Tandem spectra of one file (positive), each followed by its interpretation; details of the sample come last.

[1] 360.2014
1. '95.0855' '12' [C7H11+]
2. '109.0648' '8' [C7H9O+]
3. '112.0756' '34' [C6H10NO+]
4. '123.0803' '15' [C8H11O+]
5. '130.0862' '100' [C6H12NO2+]
6. '148.0966' '2'
7. '151.0753' '16' [C9H11O2+]
8. '195.1015' '9' [C11H15O3+ (C6H15NO4 lost)]
9. '360.2017' '40' [C17H30NO7+ precursor]
ID: The ion is C17H30NO7+. Class: Carboxylic acids and derivatives. Eluted at 137 s.

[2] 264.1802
1. '83.0856' '5' [C6H11+ (C6H15NO5 lost)]
2. '87.0441' '23' [C4H7O2+ (C8H19NO3 lost)]
3. '101.0597' '8' [C5H9O2+ (C7H17NO3 lost)]
4. '101.0962' '3'
5. '111.0440' '5' [C6H7O2+ (C6H19NO3 lost)]
6. '113.0597' '100' [C6H9O2+ (C6H17NO3 lost)]
7. '116.0705' '23'
8. '119.1065' '2'
9. '129.0545' '2'
ID: Best ion formula, uncertain: C12H26NO5+. Eluted at 137 s.

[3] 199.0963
1. '79.0544' '8'
2. '81.0700' '49' [C6H9+ (C4H6O4 lost)]
3. '109.0647' '41' [C7H9O+ (C3H6O3 lost)]
4. '113.0596' '8' [C6H9O2+ (C4H6O2 lost)]
5. '114.0675' '6'
6. '127.0753' '100' [C7H11O2+ (C3H4O2 lost)]
7. '129.0544' '7'
8. '137.0596' '7' [C8H9O2+ (C2H6O2 lost)]
9. '153.0910' '5'
10. '171.1014' '8'
11. '199.0963' '38' [C10H15O4+ precursor]
ID: Level 3: related to the [M+H]+ ion of 3,4-dimethoxy-5-hydroxybenzaldehyde, COC(=CO)C(=CCC=O)OC, with +C2H2 (+26.0157 Da). (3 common, 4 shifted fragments) Likely C10H14O4, observed as [M+H]+. The scaffold is a hypothesis. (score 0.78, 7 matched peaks). Eluted at 137 s.

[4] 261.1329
1. '79.0543' '3'
2. '81.0700' '23' [C6H9+ (C6H12O6 lost)]
3. '109.0648' '25' [C7H9O+ (C5H12O5 lost)]
4. '113.0596' '3'
5. '127.0753' '100' [C7H11O2+ (C5H10O4 lost)]
6. '137.0596' '3'
7. '171.1015' '40' [C9H15O3+ (C3H6O3 lost)]
8. '199.0963' '48' [C10H15O4+ (C2H6O2 lost)]
9. '243.1226' '21' [C12H19O5+ (H2O lost)]
ID: Ion C12H21O6+, likely [M+H]+ of C12H20O6; structure open. Eluted at 138 s.

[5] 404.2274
1. '121.0647' '17' [C8H9O+]
2. '135.1167' '10' [C10H15+]
3. '163.1117' '64' [C11H15O+]
4. '191.1065' '100' [C12H15O2+]
5. '209.1171' '19' [C12H17O3+ (C7H17NO5 lost)]
6. '219.1016' '24' [C13H15O3+ (C6H19NO5 lost)]
7. '235.1327' '34'
8. '237.1120' '25'
9. '253.1432' '60' [C14H21O4+ (C5H13NO4 lost)]
10. '263.1275' '26'
11. '280.1539' '13'
12. '281.1379' '85'
13. '299.1483' '42' [C15H23O6+ (C4H11NO2 lost)]
14. '325.1640' '11' [C17H25O6+ (C2H9NO2 lost)]
15. '342.1912' '39' [C17H28NO6+ (C2H6O2 lost)]
16. '343.1752' '19' [C17H27O7+ (C2H7NO lost)]
17. '361.1854' '12' [C17H29O8+ (C2H5N lost)]
18. '404.2276' '51' [C19H34NO8+ precursor]
ID: Ion C19H34NO8+, likely [M+H]+ of C19H33NO8; structure open. Eluted at 139 s.

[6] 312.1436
1. '83.0492' '5' [C5H7O+]
2. '84.0809' '3' [C5H10N+]
3. '85.0887' '28'
4. '86.0965' '7' [C5H12N+]
5. '101.0597' '3' [C5H9O2+]
6. '111.0442' '2' [C6H7O2+]
7. '113.0597' '12' [C6H9O2+ (C9H13NO4 lost)]
8. '115.0753' '45' [C6H11O2+ (C9H11NO4 lost)]
9. '118.0860' '2' [C5H12NO2+ (C10H10O4 lost)]
10. '134.0962' '5' [C9H12N+ (C6H10O6 lost)]
11. '146.0811' '8' [C6H12NO3+ (C9H10O3 lost)]
12. '147.0891' '3'
13. '152.1069' '9' [C9H14NO+ (C6H8O5 lost)]
14. '161.0809' '6' [C7H13O4+ (C8H9NO2 lost)]
15. '166.0862' '2' [C9H12NO2+ (C6H10O4 lost)]
16. '205.0855' '3' [C12H13O3+ (C3H9NO3 lost)]
17. '250.1434' '4' [C14H20NO3+ (CH2O3 lost)]
18. '312.1442' '100' [C15H22NO6+ precursor]
ID: The ion is C15H22NO6+. Eluted at 142 s.

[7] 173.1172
1. '81.0702' '4'
2. '83.0856' '98' [C6H11+ (C3H6O3 lost)]
3. '87.0443' '4'
4. '95.0491' '4'
5. '100.1122' '4'
6. '109.0107' '8'
7. '109.1014' '5' [C8H13+ (CH2O2 + H2O lost)]
8. '111.0805' '39' [C7H11O+ (C2H6O2 lost)]
9. '113.0596' '10' [C6H9O2+ (C3H8O lost)]
10. '116.0708' '4'
11. '127.0756' '11' [C7H11O2+ (C2H6O lost)]
12. '129.0909' '100' [C7H13O2+ (C2H4O lost)]
13. '132.0809' '10'
14. '133.0885' '19'
15. '146.0964' '6'
16. '150.0144' '10'
17. '150.0918' '5'
18. '173.1191' '9' [C9H17O3+ precursor]
ID: The ion is C9H17O3+. Eluted at 142 s.

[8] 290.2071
1. '98.0964' '17' [C6H12N+ (C7H16N2O4 lost)]
2. '112.0756' '12' [C6H10NO+ (C7H18N2O3 lost)]
3. '112.1120' '5' [C7H14N+ (C6H14N2O4 lost)]
4. '126.0912' '9' [C7H12NO+ (C6H16N2O3 lost)]
5. '126.1276' '6' [C8H16N+ (C5H12N2O4 lost)]
6. '140.1433' '3'
7. '151.1116' '4' [C10H15O+ (C3H13N3O3 lost)]
8. '168.1382' '100' [C10H18NO+ (C3H10N2O3 lost)]
9. '183.1490' '6' [C10H19N2O+ (C3H9NO3 lost)]
10. '185.1647' '20' [C10H21N2O+ (C3H7NO3 lost)]
11. '211.1440' '11' [C11H19N2O2+ (C2H9NO2 lost)]
12. '212.1644' '4' [C12H22NO2+ (CH6N2O2 lost)]
13. '228.1706' '87' [C11H22N3O2+ (C2H6O2 lost)]
14. '229.1550' '9' [C11H21N2O3+ (C2H7NO lost)]
15. '229.1907' '14' [C12H25N2O2+ (CH3NO2 lost)]
16. '255.1701' '16' [C13H23N2O3+ (H2O + NH3 lost)]
17. '273.1805' '85' [C13H25N2O4+ (NH3 lost)]
18. '290.2067' '11' [C13H28N3O4+ precursor]
ID: The ion is C13H28N3O4+. Eluted at 146 s.

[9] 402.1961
1. '89.0233' '5' [C3H5O3+]
2. '89.0597' '26' [C4H9O2+]
3. '103.0390' '100' [C4H7O3+]
4. '112.0754' '3'
5. '113.0598' '2'
6. '130.0862' '7'
7. '133.0858' '44' [C6H13O3+]
8. '147.0652' '4'
9. '167.1066' '2'
10. '191.0917' '2'
11. '227.1279' '2'
12. '293.1379' '3'
13. '385.1709' '2'
ID: Precursor ion composition C15H32NO11+; no structure assigned. Eluted at 147 s.

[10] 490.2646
1. '112.0757' '29' [C6H10NO+]
2. '121.0648' '4' [C8H9O+]
3. '130.0862' '100' [C6H12NO2+]
4. '163.1117' '14' [C11H15O+]
5. '191.1065' '17' [C12H15O2+]
6. '219.1015' '5' [C13H15O3+]
7. '235.1329' '6' [C14H19O3+]
8. '253.1431' '4'
9. '263.1276' '5' [C15H19O4+]
10. '281.1380' '12' [C15H21O5+]
11. '428.2281' '3'
12. '490.2647' '40' [C23H40NO10+ precursor]
ID: The ion is C23H40NO10+. Eluted at 149 s.

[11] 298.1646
1. '109.1012' '41' [C8H13+ (C7H11NO5 lost)]
2. '116.0706' '67' [C5H10NO2+ (C10H14O3 lost)]
3. '137.0960' '17' [C9H13O+ (C6H11NO4 lost)]
4. '155.1067' '15' [C9H15O2+ (C6H9NO3 lost)]
5. '183.1015' '3'
6. '252.1592' '33' [C14H22NO3+ (CH2O2 lost)]
7. '270.0759' '3'
8. '280.1541' '100' [C15H22NO4+ (H2O lost)]
9. '298.1643' '17' [C15H24NO5+ precursor]
ID: Ion C15H24NO5+, likely [M+H]+ of C15H23NO5; structure open. Eluted at 152 s.
Structure candidates for C15H23NO5 [M+H]+, most likely first: CC1(C(=O)N2CCCC2C(=O)O)CCC(C(=O)O)C1(C)C, p=15% | CC1(C(=O)O)CCC(C(=O)N2CCCC2C(=O)O)C1(C)C (in silico), p=13% | none of these, p=72%

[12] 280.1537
1. '113.0596' '5' [C6H9O2+ (C9H13NO2 lost)]
2. '120.0807' '5' [C8H10N+ (C7H12O4 lost)]
3. '121.0842' '4'
4. '150.0268' '4'
5. '158.0962' '3'
6. '165.0785' '12' [C9H11NO2+•]
7. '171.1042' '6'
8. '172.1120' '6' [C12H14N+ (C3H8O4 lost)]
9. '176.1070' '12' [C11H14NO+ (C4H8O3 lost)]
10. '180.1018' '9' [C10H14NO2+ (C5H8O2 lost)]
11. '193.0492' '3'
12. '194.0528' '6'
13. '198.1278' '4'
14. '204.1018' '5' [C12H14NO2+ (C3H8O2 lost)]
15. '216.1384' '100' [C14H18NO+ (CH2O2 + H2O lost)]
16. '234.1488' '83' [C14H20NO2+ (CH2O2 lost)]
17. '262.1434' '25' [C15H20NO3+ (H2O lost)]
18. '280.1540' '65' [C15H22NO4+ precursor]
ID: The ion is C15H22NO4+. Co-elutes with scan 11, which gives this ion as a fragment: possibly formed in the source. Eluted at 154 s.

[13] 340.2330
1. '91.0389' '2'
2. '113.0597' '46' [C6H9O2+]
3. '115.0754' '5' [C6H11O2+]
4. '117.0910' '14' [C6H13O2+]
5. '131.0703' '100' [C6H11O3+]
6. '189.1120' '21'
7. '207.1227' '8' [C9H19O5+ (C6H15NO2 lost)]
8. '247.1541' '3'
9. '252.1562' '3'
10. '323.2060' '10' [C15H31O7+ (NH3 lost)]
ID: Ion C15H34NO7+, likely [M+NH4]+ of C15H30O7; structure open. Eluted at 155 s.
Structure candidates for C15H30O7 [M+NH4]+, most likely first: CC(O)COC(C)COC(C)COC(C)COC(C)C(=O)O (in silico), p=16% | none of these, p=84%

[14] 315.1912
1. '83.0856' '17' [C6H11+]
2. '86.0237' '29' [C3H4NO2+]
3. '112.0392' '2'
4. '125.1324' '21' [C9H17+ (C6H10N2O5 lost)]
5. '140.0705' '3'
6. '154.0861' '5' [C8H12NO2+ (C7H15NO3 lost)]
7. '166.1589' '4'
8. '168.1382' '5' [C10H18NO+ (C5H9NO4 lost)]
9. '210.1488' '17' [C12H20NO2+ (C3H7NO3 lost)]
10. '227.1754' '23' [C12H23N2O2+ (C3H4O3 lost)]
11. '253.1544' '100' [C13H21N2O3+ (C2H6O2 lost)]
12. '271.1649' '13' [C13H23N2O4+ (C2H4O lost)]
ID: Ion C15H27N2O5+, likely [M+H]+ of C15H26N2O5; structure open. Eluted at 156 s.

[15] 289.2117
1. '83.0856' '15' [C6H11+]
2. '89.0597' '2'
3. '97.0648' '6' [C6H9O+ (C8H20N2O3 lost)]
4. '101.0960' '3'
5. '123.0803' '3'
6. '125.0596' '4' [C7H9O2+ (C7H20N2O2 lost)]
7. '133.0858' '2'
8. '143.0702' '22' [C7H11O3+ (C7H18N2O lost)]
9. '168.1383' '4' [C10H18NO+ (C4H11NO3 lost)]
10. '171.0651' '3'
11. '185.1648' '33' [C10H21N2O+ (C4H8O3 lost)]
12. '189.0756' '16'
13. '219.0564' '2'
14. '227.1754' '100' [C12H23N2O2+ (C2H6O2 lost)]
15. '289.2121' '2' [C14H29N2O4+ precursor]
ID: Ion C14H29N2O4+, likely [M+H]+ of C14H28N2O4; structure open. Eluted at 156 s.
Structure candidates for C14H28N2O4 [M+H]+, most likely first: CC(=O)NCCCCCCCCCNC(=O)OCCO (in silico), p=13% | none of these, p=87%

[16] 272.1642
1. '180.0806' '1'
2. '181.0882' '1'
3. '183.1041' '2'
4. '184.1123' '1'
5. '194.0963' '11' [C14H12N+ (C3H10O2 lost)]
6. '195.1041' '3'
7. '196.1120' '26' [C14H14N+ (C3H8O2 lost)]
8. '206.0960' '1'
9. '207.1043' '1'
10. '208.1119' '3' [C15H14N+ (C2H8O2 lost)]
11. '209.1198' '9' [C15H15N+•]
12. '210.1278' '5' [C15H16N+ (C2H6O2 lost)]
13. '221.1198' '2'
14. '227.1305' '16' [C15H17NO+•]
15. '228.1382' '5' [C15H18NO+ (C2H4O lost)]
16. '236.1433' '6' [C17H18N+ (2 H2O lost)]
17. '254.1537' '5' [C17H20NO+ (H2O lost)]
18. '272.1642' '100' [C17H22NO2+ precursor]
ID: Ion C17H22NO2+, likely [M+H]+ of C17H21NO2; structure open. Eluted at 158 s.

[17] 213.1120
1. '95.0855' '68' [C7H11+ (C4H6O4 lost)]
2. '109.0648' '10' [C7H9O+ (C4H8O3 lost)]
3. '111.0440' '4'
4. '123.0804' '100' [C8H11O+ (C3H6O3 lost)]
5. '135.0804' '11'
6. '141.0910' '6' [C8H13O2+ (C3H4O2 lost)]
7. '149.0962' '4' [C10H13O+ (CH2O2 + H2O lost)]
8. '150.1039' '4'
9. '151.0754' '28' [C9H11O2+ (C2H6O2 lost)]
10. '157.0496' '20'
11. '167.1067' '16' [C10H15O2+ (CH2O2 lost)]
12. '169.0859' '23' [C9H13O3+ (C2H4O lost)]
13. '171.0473' '8'
14. '177.0909' '5'
15. '195.1015' '17' [C11H15O3+ (H2O lost)]
16. '196.0916' '15'
17. '198.0708' '9'
18. '213.1123' '38' [C11H17O4+ precursor]
ID: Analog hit: Cantharidin | CC12C(=O)OC(=O)C1(C)C1CCC2O1 | [M+H]+ | delta +16.0313 | +CH4. 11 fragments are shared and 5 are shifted. Formula C11H16O4, [M+H]+. Treat the relationship as a lead only. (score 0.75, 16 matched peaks). Eluted at 159 s.

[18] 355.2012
1. '84.0808' '5' [C5H10N+]
2. '86.0965' '100' [C5H12N+]
3. '91.0542' '29' [C7H7+]
4. '112.0755' '3'
5. '156.0113' '4'
6. '178.0862' '5' [C10H12NO2+ (C11H15NO lost)]
7. '182.0477' '3'
8. '200.0582' '2'
9. '247.1439' '8' [C14H19N2O2+ (C7H8O lost)]
10. '263.1388' '8' [C14H19N2O3+ (C7H8 lost)]
11. '285.0203' '3'
12. '355.2026' '26' [C21H27N2O3+ precursor]
ID: Level 4: C21H27N2O3+. Eluted at 162 s.

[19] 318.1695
1. '113.0597' '3' [C6H9O2+]
2. '120.0808' '4' [C8H10N+ (C10H14O4 lost)]
3. '121.0647' '7' [C8H9O+ (C10H15NO3 lost)]
4. '135.0804' '16' [C9H11O+ (C9H13NO3 lost)]
5. '146.0963' '3' [C10H12N+ (C8H12O4 lost)]
6. '147.1161' '1' [C11H15+ (C7H9NO4 lost)]
7. '148.1203' '2'
8. '151.0992' '4' [C9H13NO+•]
9. '164.1069' '7' [C10H14NO+ (C8H10O3 lost)]
10. '219.0569' '4'
11. '220.0605' '10' [C11H10NO4+ (C7H14 lost)]
12. '242.1174' '32' [C15H16NO2+ (C3H8O2 lost)]
13. '256.1652' '5'
14. '272.0917' '2'
15. '273.1357' '23' [C16H19NO3+•]
16. '300.0868' '6'
17. '300.1589' '13' [C18H22NO3+ (H2O lost)]
18. '318.1698' '100' [C18H24NO4+ precursor]
ID: The ion is C18H24NO4+. Eluted at 164 s.

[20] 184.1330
1. '81.0700' '17' [C6H9+ (C4H9NO2 lost)]
2. '83.0492' '2'
3. '84.0808' '3' [C5H10N+ (C5H8O2 lost)]
4. '88.0394' '4' [C3H6NO2+ (C7H12 lost)]
5. '95.0855' '3' [C7H11+ (C3H7NO2 lost)]
6. '97.1012' '67' [C7H13+ (C3H5NO2 lost)]
7. '98.0964' '11' [C6H12N+ (C4H6O2 lost)]
8. '100.0393' '3'
9. '114.1277' '24' [C7H16N+ (C3H2O2 lost)]
10. '121.1010' '2'
11. '123.1167' '25' [C9H15+ (CH3NO2 lost)]
12. '128.0705' '4' [C6H10NO2+ (C4H8 lost)]
13. '140.1069' '8' [C8H14NO+ (C2H4O lost)]
14. '140.1433' '18' [C9H18N+ (CO2 lost)]
15. '142.0862' '11' [C7H12NO2+ (C3H6 lost)]
16. '156.1383' '5' [C9H18NO+ (CO lost)]
17. '166.1227' '2'
18. '184.1331' '100' [C10H18NO2+ precursor]
ID: The ion is C10H18NO2+. Eluted at 165 s.

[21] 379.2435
1. '88.0393' '10' [C3H6NO2+]
2. '89.0597' '28' [C4H9O2+]
3. '98.0964' '17' [C6H12N+]
4. '107.0702' '54' [C4H11O3+]
5. '112.0756' '9' [C6H10NO+]
6. '126.0912' '8' [C7H12NO+]
7. '126.1276' '5' [C8H16N+]
8. '151.1117' '3'
9. '168.1382' '81' [C10H18NO+]
10. '185.1647' '13' [C10H21N2O+ (C7H14O6 lost)]
11. '211.1440' '11'
12. '212.1644' '6' [C12H22NO2+ (C5H13NO5 lost)]
13. '229.1555' '6' [C11H21N2O3+ (C6H14O4 lost)]
14. '229.1908' '16' [C12H25N2O2+ (C5H10O5 lost)]
15. '255.1701' '63'
16. '273.1805' '100' [C13H25N2O4+ (C4H10O3 lost)]
17. '317.2067' '50' [C15H29N2O5+ (C2H6O2 lost)]
18. '361.2334' '3'
ID: Ion C17H35N2O7+, likely [M+H]+ of C17H34N2O7; structure open. Eluted at 166 s.

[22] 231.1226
1. '83.0856' '100' [C6H11+ (C5H8O5 lost)]
2. '85.0285' '6' [C4H5O2+ (C7H14O3 lost)]
3. '101.0961' '52' [C6H13O+ (C5H6O4 lost)]
4. '103.0389' '51' [C4H7O3+ (C7H12O2 lost)]
5. '111.0804' '3'
6. '113.0597' '4'
7. '123.0806' '3'
8. '141.0910' '3'
9. '147.0108' '3'
10. '149.0444' '3'
11. '169.0860' '2'
12. '185.1171' '3'
13. '189.0579' '2'
14. '203.1273' '4'
15. '213.0774' '5'
16. '213.1118' '3'
17. '231.1224' '3' [C11H19O5+ precursor]
ID: Ion C11H19O5+, likely [M+H]+ of C11H18O5; structure open. Eluted at 168 s.

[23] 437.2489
1. '75.0442' '8' [C3H7O2+]
2. '88.0393' '13' [C3H6NO2+]
3. '98.0963' '6' [C6H12N+]
4. '101.0596' '3'
5. '112.0756' '3'
6. '147.0650' '100' [C6H11O4+]
7. '168.1382' '28' [C10H18NO+]
8. '185.1647' '5' [C10H21N2O+]
9. '212.1644' '4' [C12H22NO2+]
10. '229.1555' '3'
11. '229.1906' '8' [C12H25N2O2+]
12. '255.1700' '70' [C13H23N2O3+ (C6H14O6 lost)]
13. '273.1804' '41' [C13H25N2O4+ (C6H12O5 lost)]
14. '285.1802' '4'
15. '317.2067' '45' [C15H29N2O5+ (C4H8O4 lost)]
16. '347.2177' '3'
17. '357.2018' '7' [C17H29N2O6+ (C2H8O3 lost)]
18. '375.2124' '7' [C17H31N2O7+ (C2H6O2 lost)]
ID: Ion C19H37N2O9+, likely [M+H]+ of C19H36N2O9; structure open. Eluted at 169 s.

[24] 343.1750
1. '121.0646' '25' [C8H9O+]
2. '121.1010' '16' [C9H13+]
3. '135.1166' '12' [C10H15+]
4. '145.1010' '31' [C11H13+ (C6H14O7 lost)]
5. '149.0959' '17' [C10H13O+ (C7H14O6 lost)]
6. '163.1116' '74' [C11H15O+ (C6H12O6 lost)]
7. '173.0959' '15' [C12H13O+ (C5H14O6 lost)]
8. '175.1116' '7' [C12H15O+ (C5H12O6 lost)]
9. '177.0908' '14' [C11H13O2+ (C6H14O5 lost)]
10. '191.1064' '100' [C12H15O2+ (C5H12O5 lost)]
11. '209.1170' '14' [C12H17O3+ (C5H10O4 lost)]
12. '219.1015' '35'
13. '235.1326' '60' [C14H19O3+ (C3H8O4 lost)]
14. '237.1118' '19' [C13H17O4+ (C4H10O3 lost)]
15. '253.1430' '37' [C14H21O4+ (C3H6O3 lost)]
16. '263.1273' '39' [C15H19O4+ (C2H8O3 lost)]
17. '281.1377' '77' [C15H21O5+ (C2H6O2 lost)]
18. '325.1639' '14' [C17H25O6+ (H2O lost)]
ID: The ion is C17H27O7+. Eluted at 169 s.

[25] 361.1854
1. '109.0648' '22' [C7H9O+]
2. '113.0596' '22' [C6H9O2+]
3. '121.1012' '16' [C9H13+]
4. '153.0546' '53' [C8H9O3+]
5. '163.1117' '45' [C11H15O+ (C6H14O7 lost)]
6. '191.1066' '56' [C12H15O2+ (C5H14O6 lost)]
7. '194.1174' '30'
8. '203.0619' '28'
9. '209.1172' '54' [C12H17O3+ (C5H12O5 lost)]
10. '219.0571' '46'
11. '225.0757' '17'
12. '235.1327' '19' [C14H19O3+ (C3H10O5 lost)]
13. '237.1120' '68'
14. '253.1433' '100' [C14H21O4+ (C3H8O4 lost)]
15. '281.1380' '81' [C15H21O5+ (C2H8O3 lost)]
16. '299.1485' '76' [C15H23O6+ (C2H6O2 lost)]
17. '333.0560' '18'
18. '343.1752' '23' [C17H27O7+ (H2O lost)]
ID: Ion C17H29O8+, likely [M+H]+ of C17H28O8; structure open. Eluted at 170 s.

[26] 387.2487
1. '113.0596' '100' [C6H9O2+]
2. '131.0701' '3'
3. '154.1589' '2'
4. '185.0783' '54'
5. '197.1646' '14' [C11H21N2O+ (C8H14O5 lost)]
6. '212.1644' '6' [C12H22NO2+ (C7H13NO4 lost)]
7. '257.1857' '16' [C13H25N2O3+ (C6H10O3 lost)]
8. '301.2115' '3'
9. '327.2274' '5' [C17H31N2O4+ (C2H4O2 lost)]
10. '387.2487' '61' [C19H35N2O6+ precursor]
ID: Ion C19H35N2O6+, likely [M+H]+ of C19H34N2O6; structure open. Eluted at 175 s.

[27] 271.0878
1. '91.0542' '3'
2. '129.0698' '8'
3. '131.0855' '20'
4. '201.0461' '6'
5. '207.1169' '4'
6. '219.0570' '100' [C12H12O2P+ (C4H4 lost)]
7. '243.0933' '4'
8. '271.0880' '92' [C16H16O2P+ precursor]
ID: The ion is C16H16O2P+. This ion alone may not settle the call. Eluted at 177 s.

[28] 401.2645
1. '104.0705' '3'
2. '113.0596' '100' [C6H9O2+]
3. '131.0702' '3'
4. '154.1589' '5' [C10H20N+]
5. '197.1647' '21' [C11H21N2O+]
6. '199.1079' '5' [C9H15N2O3+]
7. '203.0618' '5'
8. '271.2012' '17' [C14H27N2O3+ (C6H10O3 lost)]
9. '315.2277' '2'
10. '327.2275' '13' [C17H31N2O4+ (C3H6O2 lost)]
11. '401.2646' '75' [C20H37N2O6+ precursor]
ID: Ion C20H37N2O6+, likely [M+H]+ of C20H36N2O6; structure open. Eluted at 177 s.

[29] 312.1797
1. '109.1011' '42' [C8H13+]
2. '113.0596' '34' [C6H9O2+ (C10H17NO3 lost)]
3. '129.0545' '17' [C6H9O3+ (C10H17NO2 lost)]
4. '130.0862' '38' [C6H12NO2+ (C10H14O3 lost)]
5. '132.0806' '2'
6. '137.0960' '12' [C9H13O+ (C7H13NO4 lost)]
7. '155.1066' '34' [C9H15O2+ (C7H11NO3 lost)]
8. '178.0862' '8' [C10H12NO2+ (C6H14O3 lost)]
9. '180.1382' '39' [C11H18NO+ (C5H8O4 lost)]
10. '183.1015' '6' [C10H15O3+ (C6H11NO2 lost)]
11. '208.1331' '100' [C12H18NO2+ (C4H8O3 lost)]
12. '226.1437' '16' [C12H20NO3+ (C4H6O2 lost)]
13. '266.1021' '10'
14. '266.1747' '6' [C15H24NO3+ (CH2O2 lost)]
15. '294.1694' '41' [C16H24NO4+ (H2O lost)]
16. '312.1794' '17' [C16H26NO5+ precursor]
ID: The ion is C16H26NO5+. Eluted at 180 s.

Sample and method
Organism: Homo sapiens
Instrument: Q Exactive
Preparation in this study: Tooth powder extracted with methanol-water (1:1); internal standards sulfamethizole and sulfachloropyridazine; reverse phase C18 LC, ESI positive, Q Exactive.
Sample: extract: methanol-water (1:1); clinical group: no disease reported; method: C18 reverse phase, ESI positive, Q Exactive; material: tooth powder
Data set: phase2 1000 teeth
Accession: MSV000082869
